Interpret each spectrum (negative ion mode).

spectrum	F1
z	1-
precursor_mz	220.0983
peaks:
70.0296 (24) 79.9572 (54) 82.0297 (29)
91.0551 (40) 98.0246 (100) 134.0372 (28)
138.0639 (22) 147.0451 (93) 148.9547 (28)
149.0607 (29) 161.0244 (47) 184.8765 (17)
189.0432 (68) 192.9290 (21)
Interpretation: Likely formula C12H15NO3 ([M-H]-, ion C12H14NO3-). Collision energy 40.
Structure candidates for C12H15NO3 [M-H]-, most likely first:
  O=C(O)CCC(=O)NCCc1ccccc1, p=0.10
  none of these, p=0.90

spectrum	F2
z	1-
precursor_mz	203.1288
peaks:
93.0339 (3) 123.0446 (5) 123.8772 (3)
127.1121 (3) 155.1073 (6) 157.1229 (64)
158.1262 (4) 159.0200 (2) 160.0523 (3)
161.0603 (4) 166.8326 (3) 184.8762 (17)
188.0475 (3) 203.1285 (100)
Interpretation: Ion formula C10H19O4-; adduct and structure open. Collision energy 25.

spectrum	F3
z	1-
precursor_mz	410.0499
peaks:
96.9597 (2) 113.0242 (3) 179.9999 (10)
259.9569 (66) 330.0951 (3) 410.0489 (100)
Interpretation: Likely formula C16H17N3O6S2 ([M-H]-, ion C16H16N3O6S2-). Collision energy 20.
Structure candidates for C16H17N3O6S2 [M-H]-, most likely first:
  COc1c(C)cnc(CS(=O)c2nc3ccc(OS(=O)(=O)O)cc3[nH]2)c1C (in silico), p=0.11
  none of these, p=0.89

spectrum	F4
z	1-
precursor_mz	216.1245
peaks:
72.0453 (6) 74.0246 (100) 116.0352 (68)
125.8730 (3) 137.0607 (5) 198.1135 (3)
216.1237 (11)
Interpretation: Ion formula C10H18NO4-; adduct and structure open. Class: Carboxylic acids and derivatives. Collision energy 20.

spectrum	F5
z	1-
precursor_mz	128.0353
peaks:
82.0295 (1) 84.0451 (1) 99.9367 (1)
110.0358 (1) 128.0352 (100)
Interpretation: Ion formula C5H6NO3-; adduct and structure open. Possibly formed in the source. Collision energy 20.

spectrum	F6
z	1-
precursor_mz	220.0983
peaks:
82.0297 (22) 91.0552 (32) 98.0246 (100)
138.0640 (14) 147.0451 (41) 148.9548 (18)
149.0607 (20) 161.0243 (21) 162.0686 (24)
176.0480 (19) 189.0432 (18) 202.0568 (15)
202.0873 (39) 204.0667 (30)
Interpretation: Likely formula C12H15NO3 ([M-H]-, ion C12H14NO3-). Collision energy 30.
Structure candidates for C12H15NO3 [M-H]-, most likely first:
  O=C(O)CCC(=O)NCCc1ccccc1, p=0.11
  none of these, p=0.89

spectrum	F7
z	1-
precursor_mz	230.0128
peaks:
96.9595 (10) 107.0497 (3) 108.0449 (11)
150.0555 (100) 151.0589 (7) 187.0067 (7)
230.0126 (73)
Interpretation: Likely formula C8H9NO5S ([M-H]-, ion C8H8NO5S-). Collision energy 20.
Structure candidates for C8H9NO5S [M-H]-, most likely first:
  (3-acetamidophenyl) hydrogen sulfate, CC(=O)Nc1cccc(OS(=O)(=O)O)c1, p=0.10
  Captan SO3, O=C1N=C(OS(=O)(=O)O)C2CC=CCC12, p=0.06
  NC(=O)Cc1cccc(OS(=O)(=O)O)c1 (in silico), p=0.05
  none of these, p=0.79

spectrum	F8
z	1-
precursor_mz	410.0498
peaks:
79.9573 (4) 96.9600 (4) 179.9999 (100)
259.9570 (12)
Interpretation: Likely formula C16H17N3O6S2 ([M-H]-, ion C16H16N3O6S2-). Collision energy 40.
Structure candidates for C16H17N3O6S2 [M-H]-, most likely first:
  COc1c(C)cnc(CS(=O)c2nc3ccc(OS(=O)(=O)O)cc3[nH]2)c1C (in silico), p=0.11
  none of these, p=0.89

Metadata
Source given for the study: Homo sapiens
Study: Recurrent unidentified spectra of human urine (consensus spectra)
